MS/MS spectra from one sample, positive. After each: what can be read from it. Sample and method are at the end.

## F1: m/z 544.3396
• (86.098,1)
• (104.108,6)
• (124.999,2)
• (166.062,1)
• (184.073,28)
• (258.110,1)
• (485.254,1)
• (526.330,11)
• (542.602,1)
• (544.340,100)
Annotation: Lipid: LPC 20:4 (C28H50NO7P, [M+H]+). Elutes at 78 s.
Fragment ions: 544.340: precursor | 526.330: C28H49NO6P+ (loss of H2O) | 184.073: C5H15NO4P+ | 124.999: C2H6O4P+ | 104.108: C5H14NO+ | 86.098: C5H12N+

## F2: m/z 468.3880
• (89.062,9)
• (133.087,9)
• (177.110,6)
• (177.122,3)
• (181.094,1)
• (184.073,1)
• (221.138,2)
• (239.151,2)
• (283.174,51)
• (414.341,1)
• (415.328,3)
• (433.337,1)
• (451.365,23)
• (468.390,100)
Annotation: Likely formula C24H50O7 ([M+NH4]+, ion C24H54NO7+). Class: Organooxygen compounds. (p = 0.98). Elutes at 98 s.
Structure candidates for C24H50O7 [M+NH4]+, most likely first: Hexaethylene glycol monododecyl ether, CCCCCCCCCCCCOCCOCCOCCOCCOCCOCCO (45%) | CCCCCCCCCCC(C)OCCOCCOCCOCCOCCOCCO (in silico) (4%) | CCCCCCCC(CCCC)OCCOCCOCCOCCOCCOCCO (3%) | other (48%)
Fragment ions: 468.390: precursor | 451.365: C24H51O7+ (loss of NH3) | 283.174: C12H27O7+ | 239.151: C10H23O6+

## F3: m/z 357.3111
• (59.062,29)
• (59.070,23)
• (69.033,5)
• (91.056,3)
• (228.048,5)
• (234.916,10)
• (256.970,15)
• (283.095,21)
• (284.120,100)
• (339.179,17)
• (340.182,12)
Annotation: Unknown. Elutes at 59 s.

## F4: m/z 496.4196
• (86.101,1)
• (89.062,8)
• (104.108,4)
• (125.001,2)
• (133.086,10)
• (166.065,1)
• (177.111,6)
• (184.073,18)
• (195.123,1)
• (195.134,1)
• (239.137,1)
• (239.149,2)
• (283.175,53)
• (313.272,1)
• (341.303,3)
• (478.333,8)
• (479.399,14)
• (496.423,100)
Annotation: No confident match or formula. Elutes at 143 s.

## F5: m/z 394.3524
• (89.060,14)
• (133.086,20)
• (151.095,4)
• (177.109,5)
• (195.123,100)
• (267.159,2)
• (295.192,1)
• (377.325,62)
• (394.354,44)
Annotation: Likely formula C21H44O5 ([M+NH4]+, ion C21H48NO5+). Class: Organooxygen compounds. (p = 0.95). Elutes at 128 s.
Structure candidates for C21H44O5 [M+NH4]+, most likely first: 2-[2-[2-(2-tridecoxyethoxy)ethoxy]ethoxy]ethanol, CCCCCCCCCCCCCOCCOCCOCCOCCO (26%) | 2-[2-[2-[2-(11-methyldodecoxy)ethoxy]ethoxy]ethoxy]ethanol, CC(C)CCCCCCCCCCOCCOCCOCCOCCO (3%) | other (71%)
Fragment ions: 394.354: precursor | 377.325: C21H45O5+ (loss of NH3) | 195.123: C8H19O5+

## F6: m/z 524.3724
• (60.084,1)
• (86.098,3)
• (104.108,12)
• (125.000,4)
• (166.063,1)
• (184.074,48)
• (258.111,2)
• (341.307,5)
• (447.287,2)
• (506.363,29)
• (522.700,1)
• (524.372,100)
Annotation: Fragments are those of a lysophosphatidylcholine. Mass fits LPC 18:0, C26H54NO7P, as [M+H]+. Elutes at 143 s.
Fragment ions: 524.372: precursor | 506.363: C26H53NO6P+ (loss of H2O) | 447.287: C23H44O6P+ (loss of C3H11NO) | 341.307: C21H41O3+ | 184.074: C5H15NO4P+ | 125.000: C2H6O4P+

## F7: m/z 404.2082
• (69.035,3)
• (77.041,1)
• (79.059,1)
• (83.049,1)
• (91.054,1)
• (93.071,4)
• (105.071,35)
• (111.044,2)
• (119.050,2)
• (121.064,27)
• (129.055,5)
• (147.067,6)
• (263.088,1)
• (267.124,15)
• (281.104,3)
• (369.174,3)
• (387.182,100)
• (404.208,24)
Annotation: Likely formula C22H26O6 ([M+NH4]+, ion C22H30NO6+). (p = 0.99). Elutes at 29 s.
Structure candidates for C22H26O6 [M+NH4]+, most likely first: Cc1ccc(C2OC3COC(c4ccc(C)cc4)OC3C(C(O)CO)O2)cc1 (47%) | Cc1cccc(C2OC3COC(c4cccc(C)c4)OC3C(C(O)CO)O2)c1 (6%) | Cc1ccccc1C1OC2COC(c3ccccc3C)OC2C(C(O)CO)O1 (5%) | Cc1ccc(C2OCC(C3OC(c4ccc(C)cc4)OC3C(O)CO)O2)cc1 (4%) | other (38%)
Fragment ions: 404.208: precursor | 387.182: C22H27O6+ (loss of NH3) | 267.124: C14H19O5+ | 147.067: C6H11O4+ | 129.055: C6H9O3+ | 121.064: C8H9O+ | 105.071: C8H9+ | 93.071: C7H9+

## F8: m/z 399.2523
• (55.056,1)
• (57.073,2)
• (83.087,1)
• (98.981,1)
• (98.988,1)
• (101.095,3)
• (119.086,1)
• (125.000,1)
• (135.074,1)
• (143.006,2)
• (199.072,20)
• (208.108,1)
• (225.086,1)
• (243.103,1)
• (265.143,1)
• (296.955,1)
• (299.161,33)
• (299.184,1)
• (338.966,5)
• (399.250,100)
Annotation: Level 2: Tri(butoxyethyl)phosphate | C18H39O7P | [M+H]+ | CCCCOCCOP(=O)(OCCOCCCC)OCCOCCCC Alternative with the same formula: CCCCOC(C)OP(=O)(OC(C)OCCCC)OC(C)OCCCC. Compound class: Organic acids and derivatives > Organic phosphoric acids and derivatives. Elutes at 67 s.
Fragment ions: 399.250: precursor | 299.161: C12H28O6P+ | 125.000: C2H6O4P+ | 101.095: C6H13O+ | 83.087: C6H11+

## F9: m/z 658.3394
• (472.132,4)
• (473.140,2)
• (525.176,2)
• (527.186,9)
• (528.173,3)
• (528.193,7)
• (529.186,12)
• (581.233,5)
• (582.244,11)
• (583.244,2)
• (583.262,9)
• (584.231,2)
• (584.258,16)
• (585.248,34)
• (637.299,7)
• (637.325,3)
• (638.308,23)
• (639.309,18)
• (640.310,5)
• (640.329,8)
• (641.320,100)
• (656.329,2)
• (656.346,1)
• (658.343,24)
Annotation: No confident match or formula. Elutes at 159 s.

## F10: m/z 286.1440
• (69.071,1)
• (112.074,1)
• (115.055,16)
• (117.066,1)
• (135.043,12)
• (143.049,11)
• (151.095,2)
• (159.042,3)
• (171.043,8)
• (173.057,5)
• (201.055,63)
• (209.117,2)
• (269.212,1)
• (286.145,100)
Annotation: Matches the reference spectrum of Piperine. Formula C17H19NO3, ion [M+H]+, structure O=C(C=CC=Cc1ccc2c(c1)OCO2)N1CCCCC1. Elutes at 36 s.
Fragment ions: 286.145: precursor | 201.055: C12H9O3+ (loss of C5H11N) | 171.043: C11H7O2+ | 143.049: C10H7O+ | 115.055: C9H7+

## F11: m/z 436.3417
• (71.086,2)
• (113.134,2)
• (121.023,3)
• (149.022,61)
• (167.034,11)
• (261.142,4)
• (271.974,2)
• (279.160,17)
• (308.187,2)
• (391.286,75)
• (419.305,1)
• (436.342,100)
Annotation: Likely formula C26H42O4 ([M+NH4]+, ion C26H46NO4+). Class: Benzene and substituted derivatives. (p = 0.94). Elutes at 202 s.
Fragment ions: 436.342: precursor | 391.286: C24H39O4+ (loss of C2H7N) | 279.160: C16H23O4+ | 167.034: C8H7O4+

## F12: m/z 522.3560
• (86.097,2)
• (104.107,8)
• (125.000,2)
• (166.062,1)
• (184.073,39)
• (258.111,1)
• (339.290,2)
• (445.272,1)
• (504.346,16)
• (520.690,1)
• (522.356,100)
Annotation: Fragments are those of a lysophosphatidylcholine. Mass fits LPC 18:1, C26H52NO7P, as [M+H]+. Double-bond position and branching are not determined. Elutes at 103 s.
Fragment ions: 522.356: precursor | 504.346: C26H51NO6P+ (loss of H2O) | 339.290: C21H39O3+ | 184.073: C5H15NO4P+ | 125.000: C2H6O4P+ | 104.107: C5H14NO+ | 86.097: C5H12N+

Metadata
Run type: pooled QC
Method: positive ion mode
Study: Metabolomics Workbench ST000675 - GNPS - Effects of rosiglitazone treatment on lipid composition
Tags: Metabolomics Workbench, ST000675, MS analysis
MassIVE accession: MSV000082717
